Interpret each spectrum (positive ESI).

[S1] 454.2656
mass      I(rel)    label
129.102   24        C6H13N2O+
169.132   4
215.138   100       C10H19N2O3+
216.141   13
222.124   3
240.133   11        C11H18N3O3+
254.150   7
309.191   3
337.185   4
454.265   6         precursor
Call: C21H36N5O6+; most likely C21H35N5O6 as [M+H]+. No structure assigned. Likely class: Polypeptides. tR 3.0 min.
Possible structures for C21H35N5O6 [M+H]+ (probability): CC(C)C(NC(=O)C1CCCN1C(=O)C(CCCCN)NC(=O)C1CCC(=O)N1)C(=O)O (in silico) 0.22; something else 0.78

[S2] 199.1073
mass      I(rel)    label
95.061    8         C5H7N2+
104.049   5         C7H6N+ loss of C2H9NO3
108.067   33        C6H8N2+•
109.075   89        C6H9N2+ loss of C3H6O3
110.070   6
110.086   5
111.054   9         C5H7N2O+ loss of C4H8O2
121.075   65        C7H9N2+ loss of C2H6O3
122.081   7
125.070   16        C6H9N2O+ loss of C3H6O2
130.084   5
132.064   7         C5H10NO3+ loss of C4H5N
133.076   52        C8H9N2+ loss of CH6O3
134.084   9
135.091   100       C8H11N2+ loss of CH2O2 + H2O
136.095   13
137.068   14
138.080   6
139.085   4         C7H11N2O+ loss of C2H4O2
145.077   24
148.066   8
151.087   9
153.956   8
161.069   4
163.087   60        C9H11N2O+ loss of 2 H2O
181.059   4
181.098   22
199.109   15        precursor
Call: The ion is C9H15N2O3+. tR 2.8 min.

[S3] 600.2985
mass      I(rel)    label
116.070   12        C5H10NO2+
129.101   47        C6H13N2O+
187.107   15        C8H15N2O3+
201.122   18        C9H17N2O3+
203.066   10        C7H11N2O5+
214.119   15
222.124   18        C11H16N3O2+
228.049   14        C9H10NO6+
229.117   22        C10H17N2O4+
240.134   100       C11H18N3O3+
241.136   13
244.094   9
245.076   32        C9H13N2O6+
256.162   9
262.103   49
309.154   8
311.205   13
321.192   47
322.194   9
339.202   61
340.205   12
361.170   8         C14H25N4O7+
408.223   10        C19H30N5O5+
436.215   11
453.244   20
454.229   14        C20H32N5O7+
583.269   13        C25H39N6O10+ loss of NH3
600.298   77        precursor
Call: C25H42N7O10+; most likely C25H41N7O10 as [M+H]+. No structure assigned. tR 2.2 min.
Possible structures for C25H41N7O10 [M+H]+ (probability): CC(C)C(NC(=O)C(CCCCN)NC(=O)C1CCC(=O)N1)C(=O)NC(CC(N)=O)C(=O)NC(CCC(=O)O)C(=O)O (in silico) 0.15; something else 0.85

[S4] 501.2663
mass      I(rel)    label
129.102   5         C6H13N2O+
157.098   3
157.132   56        C8H17N2O+
158.138   5
167.080   4
184.107   4         C8H14N3O2+
185.090   5
185.129   27
195.076   10        C9H11N2O3+
203.102   100
204.105   12
212.103   9         C9H14N3O3+
213.088   5         C10H9N6+
228.134   5
241.081   27
254.147   4
256.128   3
282.108   5
282.145   3
283.093   40
284.093   5
299.133   6         C12H19N4O5+
299.171   8         C13H23N4O4+
300.119   15        C14H20O7+•
301.122   3
317.145   12
441.199   3
484.241   3
Call: C21H37N6O8+; most likely C21H36N6O8 as [M+H]+. No structure assigned. Likely class: Polypeptides. tR 2.5 min.
Possible structures for C21H36N6O8 [M+H]+ (probability): CC(C)CC(NC(=O)C(C)N)C(=O)NC(CC(N)=O)C(=O)N1CCCC1C(=O)NC(CO)C(=O)O (in silico) 0.07; CCC(C)C(NC(=O)C(C)N)C(=O)NC(CC(N)=O)C(=O)N1CCCC1C(=O)NC(CO)C(=O)O (in silico) 0.04; something else 0.89

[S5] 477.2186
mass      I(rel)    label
102.055   8         C4H8NO2+
118.084   11
129.101   5
140.072   17
141.068   4         C11H9+
158.080   6         C7H12NO3+
159.077   5
167.081   7         C8H11N2O2+
168.065   14        C8H10NO3+
183.112   38        C9H15N2O2+
185.092   17
187.107   13        C8H15N2O3+
195.075   4         C9H11N2O3+
203.102   100       C8H15N2O4+
204.106   7
211.105   4
213.086   8         C9H13N2O4+
227.069   4
229.118   65
230.121   4
231.097   51        C9H15N2O5+
232.099   9
241.082   7
244.089   4
247.128   6         C10H19N2O5+
259.091   9         C10H15N2O6+
276.167   3
360.139   6         C14H22N3O8+
Call: C19H33N4O10+; most likely C19H32N4O10 as [M+H]+. No structure assigned. Likely class: Polypeptides. tR 2.6 min.
Possible structures for C19H32N4O10 [M+H]+ (probability): CC(C)C(NC(=O)C(CCC(=O)O)NC(=O)C(CCC(=O)O)NC(=O)C(N)C(C)O)C(=O)O (in silico) 0.14; something else 0.86

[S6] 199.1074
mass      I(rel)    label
107.059   4
108.067   27        C6H8N2+•
109.075   75        C6H9N2+ loss of C3H6O3
110.080   5
111.052   4
118.067   5
120.068   12        C7H8N2+•
121.075   49        C7H9N2+ loss of C2H6O3
122.073   6
125.069   10        C6H9N2O+ loss of C3H6O2
126.071   4
132.070   3
133.075   59        C8H9N2+ loss of CH6O3
134.081   15        C5H12NO3+ loss of C4H3N
135.091   100       C8H11N2+ loss of CH2O2 + H2O
136.041   5
136.094   13
137.034   5         C6H5N2O2+ loss of C3H10O
137.069   20
145.076   25        C9H9N2+ loss of 3 H2O
146.078   4
151.086   9         C8H11N2O+ loss of CH4O2
154.076   6
155.043   5
163.086   56        C9H11N2O+ loss of 2 H2O
164.089   5
181.096   19        C9H13N2O2+ loss of H2O
199.105   15        precursor
Call: The ion is C9H15N2O3+. Likely class: Diazines. tR 2.8 min.

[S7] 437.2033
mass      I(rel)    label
120.080   6         C8H10N+
136.075   46        C8H10NO+
137.076   3
166.086   3
175.118   2
203.102   100       C8H15N2O4+
204.106   8
207.112   19        C11H15N2O2+
208.115   3
229.158   2
231.170   3
290.145   3
Call: C20H29N4O7+; most likely C20H28N4O7 as [M+H]+. No structure assigned. Likely class: Polypeptides. tR 2.6 min.
Possible structures for C20H28N4O7 [M+H]+ (probability): CC(N)C(=O)NC(Cc1ccc(O)cc1)C(=O)N1CCCC1C(=O)NC(CO)C(=O)O (in silico) 0.21; something else 0.79

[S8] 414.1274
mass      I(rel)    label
102.055   7         C4H8NO2+
112.076   5
113.106   5         C6H13N2+
120.080   4
124.075   4
127.086   6         C6H11N2O+
129.101   7         C6H13N2O+
130.049   9         C5H8NO3+
136.074   9         C8H10NO+
141.101   100       C7H13N2O+
142.105   10
148.060   33        C5H10NO4+
149.065   3
155.082   9         C5H16O3P+
159.112   51        C7H15N2O2+
169.096   17        C8H13N2O2+
181.097   15        C9H13N2O2+
182.099   3
187.107   24        C8H15N2O3+
201.123   3
203.102   9         C8H15N2O4+
231.127   3
239.078   17        C7H16N2O5P+
244.129   4
247.128   10        C10H19N2O5+
288.151   5
300.157   3
316.151   8
Call: C13H25N3O10P+; most likely C13H24N3O10P as [M+H]+. No structure assigned. tR 2.9 min.
Possible structures for C13H24N3O10P [M+H]+ (probability): CC(C)C(NC(=O)C(N)COP(=O)(O)O)C(=O)NC(CCC(=O)O)C(=O)O (in silico) 0.19; something else 0.81

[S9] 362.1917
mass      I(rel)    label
102.053   28
110.071   11        C5H8N3+
120.064   46        C4H10NO3+
129.102   31        C6H13N2O+
130.049   19        C5H8NO3+
132.103   8
140.071   10        C7H10NO2+
143.118   10        C7H15N2O+
167.080   8         C8H11N2O2+
181.063   7         C13H9O+
181.097   8         C9H13N2O2+
183.113   8         C9H15N2O2+
185.093   19        C11H11N3+•
187.106   7         C8H15N2O3+
188.097   7
189.087   32
190.093   15
197.127   16        C10H17N2O2+
199.070   8         C8H11N2O4+
203.136   13
213.085   34        C9H13N2O4+
215.138   100       C10H19N2O3+
216.143   9
231.097   55        C9H15N2O5+
232.104   8
235.143   7         C13H19N2O2+
243.135   13        C14H17N3O+•
281.148   16        C14H21N2O4+ loss of CH7NO3
Call: C15H28N3O7+; most likely C15H27N3O7 as [M+H]+. No structure assigned. Likely class: Polypeptides. tR 2.4 min.

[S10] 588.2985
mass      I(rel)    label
129.101   3
155.117   2
157.060   5         C6H9N2O3+
173.128   3
174.087   5         C6H12N3O3+
185.056   5
187.107   60        C8H15N2O3+
188.111   6
198.086   9         C8H12N3O3+
202.082   63        C7H12N3O4+
203.084   6
216.095   3
257.125   11        C12H19NO5+•
259.104   11
267.110   4
268.092   18
275.135   12        C10H19N4O5+
285.119   100       C11H17N4O5+
286.121   12
303.129   60        C11H19N4O6+
304.132   8
339.168   2
356.191   7
366.176   3
374.206   3
384.186   17
385.188   4
402.197   6         C16H28N5O7+
Call: C24H42N7O10+; most likely C24H41N7O10 as [M+H]+. No structure assigned. Likely class: Carboxylic acids and derivatives. tR 3.1 min.

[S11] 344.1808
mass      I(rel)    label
102.054   4         C4H8NO2+
110.071   44        C5H8N3+
118.085   5         C5H12NO2+
120.081   10        C8H10N+
129.102   11        C6H13N2O+
130.086   9         C6H12NO2+
147.112   13        C6H15N2O2+
155.096   4
166.085   4         C9H12NO2+
181.098   5
183.112   26        C9H15N2O2+
184.114   4
199.107   100       C9H15N2O3+
200.109   8
211.107   5         C10H15N2O3+
217.132   10        C13H17N2O+
226.155   6         C11H20N3O2+
227.102   46        C10H15N2O4+
228.105   7
229.118   54        C10H17N2O4+
230.120   5
240.128   5
244.166   31
245.120   5
247.127   11        C10H19N2O5+ loss of C5H7NO
266.159   7         C11H24NO6+ loss of C4H2N2
341.181   7
344.181   19        precursor
Call: C15H26N3O6+; most likely C15H25N3O6 as [M+H]+. No structure assigned. tR 2.7 min.

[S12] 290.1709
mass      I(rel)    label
110.072   24
112.077   26
115.085   10        C5H11N2O+
129.066   10        C5H9N2O2+
129.102   100       C6H13N2O+
131.081   29        C5H11N2O2+
132.101   68        C6H14NO2+
133.104   10
136.077   23
139.085   11
155.116   17        C8H15N2O+
158.059   14        C10H8NO+
158.095   13        C11H12N+
159.076   18        C6H11N2O3+
173.129   49        C8H17N2O2+
175.086   10        C10H11N2O+
176.117   13        C10H14N3+
183.113   25
201.103   16
201.125   23        C12H15N3+•
215.138   43        C10H19N2O3+ loss of C2H5NO2
219.133   62        C9H19N2O4+ loss of C3H5NO
220.136   10
225.089   19
229.120   15
239.150   15
240.135   55
254.152   10
Call: C12H24N3O5+; most likely C12H23N3O5 as [M+H]+. No structure assigned. tR 3.2 min.

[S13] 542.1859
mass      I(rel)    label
102.056   9
129.065   10        C5H9N2O2+
130.049   29        C5H8NO3+
141.102   74        C7H13N2O+
142.107   9
147.076   58        C5H11N2O3+
159.112   21        C7H15N2O2+
169.096   34        C8H13N2O2+
195.076   9
212.102   8         C9H14N3O3+
213.090   13
223.072   21        C8H16O5P+
229.116   8         C10H17N2O4+
239.079   32        C7H16N2O5P+
240.096   19        C10H14N3O4+
241.082   71        C8H18O6P+
242.085   8
252.133   41        C12H18N3O3+
258.107   100       C10H16N3O5+
259.111   14
267.072   20
270.142   16
276.117   26        C10H18N3O6+
280.128   14        C13H18N3O4+
298.139   93        C13H20N3O5+
299.146   13        C9H24N4O5P+
344.182   12
444.208   24        C18H30N5O8+ loss of H3PO4
Call: C18H33N5O12P+; most likely C18H32N5O12P as [M+H]+. No structure assigned. Likely class: Polypeptides. tR 2.7 min.

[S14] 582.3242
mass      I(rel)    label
129.065   7         C5H9N2O2+
129.101   100       C6H13N2O+
130.104   6
169.132   2
195.076   4
195.112   3
212.102   5         C9H14N3O3+
215.138   72        C10H19N2O3+
216.141   8
225.123   2
226.154   3
239.149   3
240.098   6
240.134   31        C11H18N3O3+
241.137   4
254.149   3
325.223   2
333.156   2
343.234   9
351.167   11        C18H25NO6+•
352.168   2
368.192   8         C16H26N5O5+
465.244   9
466.245   2
483.256   2
564.315   2
565.301   2
582.324   49        precursor
Call: C26H44N7O8+; most likely C26H43N7O8 as [M+H]+. No structure assigned. tR 3.0 min.

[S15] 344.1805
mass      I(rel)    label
110.071   37        C5H8N3+
116.070   4         C5H10NO2+
118.085   5         C5H12NO2+
120.078   6
129.102   10        C6H13N2O+
130.085   5         C6H12NO2+
147.112   11        C6H15N2O2+
155.092   5
183.113   30        C9H15N2O2+
185.165   5
199.107   100       C9H15N2O3+
200.110   12
211.107   6         C10H15N2O3+
213.088   4
217.133   11        C13H17N2O+
226.157   4
227.102   51        C10H15N2O4+
228.105   7
229.118   65        C10H17N2O4+
230.122   7
240.132   6
244.165   26        C11H22N3O3+
245.119   4
247.127   10        C10H19N2O5+ loss of C5H7NO
249.133   5
266.161   10        C14H22N2O3+•
341.181   8
344.183   18        precursor
Call: C15H26N3O6+; most likely C15H25N3O6 as [M+H]+. No structure assigned. tR 2.7 min.

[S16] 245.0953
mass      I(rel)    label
125.070   20        C6H9N2O+
153.102   6         C8H13N2O+ loss of C2H4O2S
181.097   100       C9H13N2O2+ loss of CH4OS
182.100   13
Call: The ion is C10H17N2O3S+. Likely class: Carboxylic acids and derivatives. tR 2.9 min.

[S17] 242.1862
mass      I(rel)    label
110.070   3
112.075   19        C6H10NO+
113.034   9         C4H5N2O2+
113.107   49        C6H13N2+
114.042   4
114.107   3
120.081   2
123.091   2
125.071   5         C6H9N2O+
126.129   2
129.100   5
141.101   76        C7H13N2O+
142.104   4
152.143   35        C10H18N+ loss of C2H6N2O2
153.145   4
169.097   9         C8H13N2O2+ loss of C4H11N
170.105   17
175.117   2
180.136   5         C11H18NO+ loss of CH6N2O
181.098   6
197.164   58        C11H21N2O+ loss of CH3NO
198.166   8
225.159   100       C12H21N2O2+ loss of NH3
226.164   20
242.186   13        precursor
Call: C12H24N3O2+; most likely C12H23N3O2 as [M+H]+. No structure assigned. tR 2.4 min.
Possible structures for C12H23N3O2 [M+H]+ (probability): 3-(4-aminobutyl)-6-(2-methylpropyl)piperazine-2,5-dione, CC(C)CC1NC(=O)C(CCCCN)NC1=O 0.25; 3-(4-aminobutyl)-6-[(2S)-butan-2-yl]piperazine-2,5-dione, CCC(C)C1NC(=O)C(CCCCN)NC1=O (in silico) 0.06; something else 0.69

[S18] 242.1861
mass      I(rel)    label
95.049    3
96.081    4
110.071   4
112.075   17        C6H10NO+
113.034   14        C4H5N2O2+
113.080   3
113.107   29        C6H13N2+
114.040   6
124.077   2
125.070   4         C6H9N2O+
129.102   6         C6H13N2O+
141.102   74        C7H13N2O+
142.104   6
152.143   28        C10H18N+ loss of C2H6N2O2
153.101   3
153.148   3
169.096   10        C8H13N2O2+ loss of C4H11N
170.104   10
171.108   3
180.138   10        C11H18NO+ loss of CH6N2O
181.097   11
197.164   52        C11H21N2O+ loss of CH3NO
198.167   7
225.159   100       C12H21N2O2+ loss of NH3
226.163   14
227.161   3
242.186   7         precursor
Call: C12H24N3O2+; most likely C12H23N3O2 as [M+H]+. No structure assigned. tR 2.4 min.
Possible structures for C12H23N3O2 [M+H]+ (probability): 3-(4-aminobutyl)-6-(2-methylpropyl)piperazine-2,5-dione, CC(C)CC1NC(=O)C(CCCCN)NC1=O 0.25; 3-(4-aminobutyl)-6-[(2S)-butan-2-yl]piperazine-2,5-dione, CCC(C)C1NC(=O)C(CCCCN)NC1=O (in silico) 0.06; something else 0.69

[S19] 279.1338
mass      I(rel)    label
116.070   23        C5H10NO2+
117.073   2
118.063   2
119.048   15        C8H7O+
120.053   3
120.082   6
136.075   100       C8H10NO+
137.078   9
181.095   3
213.086   4
Call: Tentative: tyrosyl-proline (C14H18N2O4, [M+H]+), NC(Cc1ccc(O)cc1)C(=O)N1CCCC1C(=O)O, or a close isomer. tR 3.0 min.

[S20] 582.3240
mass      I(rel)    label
129.065   7         C5H9N2O2+
129.101   100       C6H13N2O+
130.104   8
195.076   3
195.112   3
212.102   5         C9H14N3O3+
215.138   78        C10H19N2O3+
216.142   8
222.123   2
226.155   3
239.149   3
240.097   7         C10H14N3O4+
240.134   34        C11H18N3O3+
241.137   5
254.150   3
325.223   2
333.156   2
343.233   11        C16H31N4O4+
344.237   2
351.165   11        C16H23N4O5+
352.170   2
368.192   9         C16H26N5O5+
369.196   2
465.246   10
466.246   3
483.257   2
565.303   2
582.323   52        precursor
Call: C26H44N7O8+; most likely C26H43N7O8 as [M+H]+. No structure assigned. tR 3.0 min.

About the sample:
Acquired on: maXis
Time: day 7
Medium: BHI broth, anaerobic
Run type: medium control
Extract: methanol-water (4:1)
Project: C.acnes and S.aureus BHI coculture
